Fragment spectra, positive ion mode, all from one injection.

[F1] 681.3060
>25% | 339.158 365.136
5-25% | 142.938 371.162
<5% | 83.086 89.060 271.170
No confident match or formula. Eluted at 317 s.

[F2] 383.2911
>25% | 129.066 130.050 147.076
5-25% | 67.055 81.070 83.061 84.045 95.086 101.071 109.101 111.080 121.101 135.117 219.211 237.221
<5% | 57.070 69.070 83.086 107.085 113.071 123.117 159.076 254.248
The ion is C21H39N2O4+. Class: Carboxylic acids and derivatives. Eluted at 317 s.
Assigned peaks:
  67.055 C5H7+
  69.070 C5H9+
  81.070 C6H9+
  83.061 C4H7N2+
  83.086 C6H11+
  84.045 C4H6NO+
  95.086 C7H11+
  101.071 C4H9N2O+
  109.101 C8H13+
  111.080 C7H11O+
  121.101 C9H13+
  129.066 C5H9N2O2+
  130.050 C5H8NO3+
  135.117 C10H15+
  147.076 C5H11N2O3+
  159.076 C6H11N2O3+
  219.211 C16H27+
  237.221 C16H29O+
  254.248 C16H32NO+

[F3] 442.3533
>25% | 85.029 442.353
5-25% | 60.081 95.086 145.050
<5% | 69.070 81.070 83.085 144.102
CAR 18:1;O, C25H47NO5, [M+H]+; acylcarnitine by its class-specific fragments. Eluted at 314 s.
Assigned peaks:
  60.081 C3H10N+
  85.029 C4H5O2+
  95.086 C7H11+
  145.050 C6H9O4+
  442.353 C25H48NO5+ (precursor)

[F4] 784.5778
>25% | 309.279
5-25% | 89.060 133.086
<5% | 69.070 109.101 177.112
Likely formula C40H78O13 ([M+NH4]+, ion C40H82NO13+). Eluted at 400 s.
Ranked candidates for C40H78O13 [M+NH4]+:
  CCCCCCCCC=CCCCCCCCC(=O)OCCOCCOCCOCCOCCOCCOCCOCCOCCOCCOCCO (in silico), p=20%
  none of these, p=80%
Assigned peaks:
  89.060 C4H9O2+
  133.086 C6H13O3+
  177.112 C8H17O4+
  309.279 C20H37O2+

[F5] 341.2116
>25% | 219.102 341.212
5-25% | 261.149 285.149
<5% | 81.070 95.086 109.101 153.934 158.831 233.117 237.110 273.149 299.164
The ion is C22H29O3+. Eluted at 392 s.
Assigned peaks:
  81.070 C6H9+
  95.086 C7H11+
  109.101 C8H13+
  219.102 C13H15O3+
  233.117 C14H17O3+
  261.149 C16H21O3+ (C6H8 lost)
  273.149 C17H21O3+ (C5H8 lost)
  285.149 C18H21O3+ (C4H8 lost)
  299.164 C19H23O3+ (C3H6 lost)
  341.212 C22H29O3+ (precursor)

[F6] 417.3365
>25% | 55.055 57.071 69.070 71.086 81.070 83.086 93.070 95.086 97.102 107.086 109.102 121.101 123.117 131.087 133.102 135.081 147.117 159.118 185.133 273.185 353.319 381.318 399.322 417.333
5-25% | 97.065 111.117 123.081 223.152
The ion is C27H45O3+. Eluted at 388 s.
Ranked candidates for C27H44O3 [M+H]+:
  5-hydroxy-5a-cholestane-3,6-dione, CC(C)CCCC(C)C1CCC2C3CC(=O)C4(O)CC(=O)CCC4(C)C3CCC12C, p=15%
  CC(C)CCCC(C)C1CCC2C3CC(O)C45OC4C(=O)CCC5(C)C3CCC12C, p=7%
  CC(C)CCCC(C)C1CCC2C3C4CC(=O)CC(=O)CCC(C)(O4)C3CCC12C, p=5%
  5alpha,8alpha-epidioxycholest-6-en-3beta-ol, CC(C)CCCC(C)C1CCC2C1(C)CCC1C23C=CC2(CC(O)CCC12C)OO3, p=4%
  CC(C)CCCC(C)C1CCC2C3CC(=O)OC4CC(=O)CCC4(C)C3CCC12C, p=4%
  none of these, p=65%
Assigned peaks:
  55.055 C4H7+
  57.071 C4H9+
  69.070 C5H9+
  71.086 C5H11+
  81.070 C6H9+
  83.086 C6H11+
  93.070 C7H9+
  95.086 C7H11+
  97.065 C6H9O+
  97.102 C7H13+
  107.086 C8H11+
  109.102 C8H13+
  111.117 C8H15+
  121.101 C9H13+
  123.081 C8H11O+
  123.117 C9H15+
  131.087 C10H11+
  133.102 C10H13+
  135.081 C9H11O+
  147.117 C11H15+
  159.118 C12H15+
  185.133 C14H17+
  273.185 C18H25O2+
  417.333 C27H45O3+ (precursor)

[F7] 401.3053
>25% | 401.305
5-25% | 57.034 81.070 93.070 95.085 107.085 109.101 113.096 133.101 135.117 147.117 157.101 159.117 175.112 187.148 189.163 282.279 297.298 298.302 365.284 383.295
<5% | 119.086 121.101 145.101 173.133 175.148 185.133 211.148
The ion is C26H41O3+. Eluted at 320 s.
Ranked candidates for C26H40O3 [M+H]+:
  CCC(=O)CCC(C)C1CCC2C3CCC4=CC(=O)CCC4(C)C3(O)CCC12C, p=7%
  CCC(=O)CCC(C)C1CCC2C3C(=O)C=C4CC(O)CCC4(C)C3CCC12C (in silico), p=6%
  none of these, p=87%
Assigned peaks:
  57.034 C3H5O+
  81.070 C6H9+
  93.070 C7H9+
  95.085 C7H11+
  107.085 C8H11+
  109.101 C8H13+
  113.096 C7H13O+
  119.086 C9H11+
  121.101 C9H13+
  133.101 C10H13+
  135.117 C10H15+
  145.101 C11H13+
  147.117 C11H15+
  157.101 C12H13+
  159.117 C12H15+
  173.133 C13H17+
  175.112 C12H15O+
  175.148 C13H19+
  185.133 C14H17+
  187.148 C14H19+
  189.163 C14H21+
  211.148 C16H19+
  365.284 C26H37O+ (2 H2O lost)
  383.295 C26H39O2+ (H2O lost)
  401.305 C26H41O3+ (precursor)

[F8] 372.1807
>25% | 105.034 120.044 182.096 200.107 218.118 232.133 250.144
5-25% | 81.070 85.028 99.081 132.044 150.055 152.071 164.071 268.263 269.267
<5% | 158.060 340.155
The ion is C21H26NO5+. Eluted at 322 s.
Assigned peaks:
  81.070 C6H9+
  85.028 C4H5O2+
  99.081 C6H11O+
  105.034 C7H5O+
  120.044 C7H6NO+
  132.044 C8H6NO+
  150.055 C8H8NO2+
  152.071 C8H10NO2+
  164.071 C9H10NO2+
  182.096 C13H12N+
  200.107 C13H14NO+
  218.118 C13H16NO2+
  232.133 C14H18NO2+
  250.144 C14H20NO3+

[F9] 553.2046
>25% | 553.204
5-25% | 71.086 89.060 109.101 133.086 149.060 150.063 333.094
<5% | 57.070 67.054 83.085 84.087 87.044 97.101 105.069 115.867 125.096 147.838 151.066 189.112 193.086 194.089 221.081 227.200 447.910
Likely formula C28H34O10 ([M+Na]+, ion C28H34NaO10+). Another ion of the same compound would help confirm this. Eluted at 320 s.
Assigned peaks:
  57.070 C4H9+
  67.054 C5H7+
  71.086 C5H11+
  83.085 C6H11+
  87.044 C4H7O2+
  89.060 C4H9O2+
  97.101 C7H13+
  105.069 C8H9+
  109.101 C8H13+
  125.096 C8H13O+
  133.086 C6H13O3+
  149.060 C9H9O2+
  189.112 C9H17O4+
  193.086 C11H13O3+
  221.081 C12H13O4+
  227.200 C14H27O2+
  333.094 C15H18NaO7+
  553.204 C28H34NaO10+ (precursor)

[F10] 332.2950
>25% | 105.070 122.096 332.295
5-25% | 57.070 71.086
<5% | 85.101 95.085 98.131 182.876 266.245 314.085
Likely formula C22H37NO ([M+H]+, ion C22H38NO+). Eluted at 397 s.
Ranked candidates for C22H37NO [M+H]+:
  phenylethylamide 331, CCCCCCCCCCCCCC(=O)NCCc1ccccc1, p=30%
  none of these, p=70%
Assigned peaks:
  57.070 C4H9+
  71.086 C5H11+
  105.070 C8H9+
  122.096 C8H12N+
  332.295 C22H38NO+ (precursor)

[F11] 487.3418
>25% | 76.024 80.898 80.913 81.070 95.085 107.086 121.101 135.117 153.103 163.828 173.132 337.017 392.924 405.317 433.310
The ion is C30H47O5+. Eluted at 396 s.
Ranked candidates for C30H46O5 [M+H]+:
  24-Hydroxyglycyrrhetic acid, CC1(C(=O)O)CCC2(C)CCC3(C)C(=CC(=O)C4C5(C)CCC(O)C(C)(CO)C5CCC43C)C2C1, p=19%
  CC1(C(=O)O)CCC2(C)CCC3(C)C4CCC5C(=CC(=O)C(O)C5(C)CO)C4(C)CCC3(C)C2C1, p=10%
  CC(=CCCC(C)C1CCC2(C)C3C(=O)CC4C(C)(C)C(=O)CCC4(C)C3C(O)CC12C)C(=O)O, p=6%
  CC1(C(=O)O)CCC2(C)CCC3(C)C(=CC(=O)C4C5(C)CCC(O)C(C)(C)C5C(O)CC43C)C2C1, p=6%
  CC1(C(=O)O)CCC2(C)CCC3(C)C(=CC(=O)C4C5(C)CCC(O)C(C)(C)C5CC(O)C43C)C2C1, p=5%
  none of these, p=54%
Assigned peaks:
  81.070 C6H9+
  95.085 C7H11+
  107.086 C8H11+
  121.101 C9H13+
  135.117 C10H15+
  173.132 C13H17+
  433.310 C30H41O2+ (3 H2O lost)

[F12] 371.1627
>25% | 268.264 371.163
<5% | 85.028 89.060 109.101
Unassigned. Eluted at 311 s.

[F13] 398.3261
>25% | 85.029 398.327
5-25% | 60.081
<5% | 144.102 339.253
The ion is C23H44NO4+. Eluted at 318 s.
Assigned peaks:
  60.081 C3H10N+
  85.029 C4H5O2+
  339.253 C20H35O4+ (C3H9N lost)
  398.327 C23H44NO4+ (precursor)

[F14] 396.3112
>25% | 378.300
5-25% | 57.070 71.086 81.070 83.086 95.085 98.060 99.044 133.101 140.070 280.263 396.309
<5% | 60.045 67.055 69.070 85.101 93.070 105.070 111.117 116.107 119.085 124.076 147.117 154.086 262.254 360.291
The ion is C23H42NO4+. Eluted at 384 s.
Assigned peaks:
  57.070 C4H9+
  71.086 C5H11+
  81.070 C6H9+
  83.086 C6H11+
  93.070 C7H9+
  95.085 C7H11+
  98.060 C5H8NO+
  99.044 C5H7O2+
  105.070 C8H9+
  133.101 C10H13+
  140.070 C7H10NO2+
  280.263 C18H34NO+
  378.300 C23H40NO3+ (H2O lost)
  396.309 C23H42NO4+ (precursor)

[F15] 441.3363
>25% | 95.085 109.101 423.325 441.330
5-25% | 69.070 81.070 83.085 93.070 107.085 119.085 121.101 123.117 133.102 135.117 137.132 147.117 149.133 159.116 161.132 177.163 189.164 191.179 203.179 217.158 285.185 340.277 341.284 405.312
Level 3: related to the [M+H]+ ion of Alpha-Boswellic acid, CC1(C)CCC2(C)CCC3(C)C(=CCC4C5(C)CCC(O)C(C)(C(=O)O)C5CCC43C)C2C1, with -CH4 (-16.0313 Da). (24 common, 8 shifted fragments) Ion C29H45O3+, neutral C29H44O3. The formula is firmer than the structure. Eluted at 391 s.
Assigned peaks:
  69.070 C5H9+
  81.070 C6H9+
  83.085 C6H11+
  93.070 C7H9+
  95.085 C7H11+
  107.085 C8H11+
  109.101 C8H13+
  119.085 C9H11+
  121.101 C9H13+
  123.117 C9H15+
  133.102 C10H13+
  135.117 C10H15+
  137.132 C10H17+
  147.117 C11H15+
  149.133 C11H17+
  159.116 C12H15+
  161.132 C12H17+
  189.164 C14H21+
  191.179 C14H23+
  203.179 C15H23+
  423.325 C29H43O2+ (H2O lost)

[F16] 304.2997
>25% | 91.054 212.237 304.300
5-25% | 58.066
The ion is C21H38N+. Class: Benzene and substituted derivatives. Eluted at 315 s.
Assigned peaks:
  58.066 C3H8N+
  91.054 C7H7+
  212.237 C14H30N+ (C7H8 lost)
  304.300 C21H38N+ (precursor)

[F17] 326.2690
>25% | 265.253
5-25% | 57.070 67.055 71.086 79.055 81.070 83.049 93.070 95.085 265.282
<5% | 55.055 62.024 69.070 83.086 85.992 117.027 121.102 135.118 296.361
The ion is C19H36NO3+. Eluted at 387 s.
Assigned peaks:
  57.070 C4H9+
  62.024 CH4NO2+
  67.055 C5H7+
  71.086 C5H11+
  79.055 C6H7+
  81.070 C6H9+
  83.049 C5H7O+
  93.070 C7H9+
  95.085 C7H11+
  135.118 C10H15+
  265.253 C18H33O+ (CH3NO2 lost)

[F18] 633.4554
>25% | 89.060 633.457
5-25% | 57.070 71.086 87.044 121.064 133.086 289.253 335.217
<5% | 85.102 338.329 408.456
Likely formula C32H66O10 ([M+Na]+, ion C32H66NaO10+). Another ion of the same compound would help confirm this. Eluted at 378 s.
Assigned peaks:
  57.070 C4H9+
  71.086 C5H11+
  85.102 C6H13+
  87.044 C4H7O2+
  89.060 C4H9O2+
  121.064 C8H9O+
  133.086 C6H13O3+
  289.253 C20H33O+
  633.457 C32H66NaO10+ (precursor)

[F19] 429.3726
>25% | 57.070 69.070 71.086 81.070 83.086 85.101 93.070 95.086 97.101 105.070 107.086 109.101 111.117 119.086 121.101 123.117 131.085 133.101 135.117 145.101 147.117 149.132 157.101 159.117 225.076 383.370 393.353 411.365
Likely formula C29H48O2 ([M+H]+, ion C29H49O2+). Eluted at 372 s.
Ranked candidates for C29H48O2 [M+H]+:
  Stigmastane-3,6-dione, CCC(CCC(C)C1CCC2C3CC(=O)C4CC(=O)CCC4(C)C3CCC12C)C(C)C, p=5%
  CCC(CCC(C)C1CCC2C3C(=O)C=C4CC(O)CCC4(C)C3CCC12C)C(C)C, p=5%
  none of these, p=90%
Assigned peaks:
  57.070 C4H9+
  69.070 C5H9+
  71.086 C5H11+
  81.070 C6H9+
  83.086 C6H11+
  85.101 C6H13+
  93.070 C7H9+
  95.086 C7H11+
  97.101 C7H13+
  105.070 C8H9+
  107.086 C8H11+
  109.101 C8H13+
  111.117 C8H15+
  119.086 C9H11+
  121.101 C9H13+
  123.117 C9H15+
  131.085 C10H11+
  133.101 C10H13+
  135.117 C10H15+
  145.101 C11H13+
  147.117 C11H15+
  149.132 C11H17+
  157.101 C12H13+
  159.117 C12H15+
  393.353 C29H45+ (2 H2O lost)

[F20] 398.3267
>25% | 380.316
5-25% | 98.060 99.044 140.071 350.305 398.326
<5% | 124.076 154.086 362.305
The ion is C23H44NO4+. Eluted at 401 s.
Assigned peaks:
  98.060 C5H8NO+
  99.044 C5H7O2+
  124.076 C7H10NO+
  140.071 C7H10NO2+
  350.305 C22H40NO2+ (CH4O2 lost)
  362.305 C23H40NO2+ (2 H2O lost)
  380.316 C23H42NO3+ (H2O lost)
  398.326 C23H44NO4+ (precursor)

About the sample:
Species: Homo sapiens
Mass spectrometer: Q Exactive
Run details: extract: ethanol-water (1:1); material: skin swab; method: C18 reverse phase, positive ESI, Q Exactive; treatment: bacteriophage therapy with antibiotics; time: day 7; clinical group: Staphylococcus aureus device infection
Study: Bacteriophage
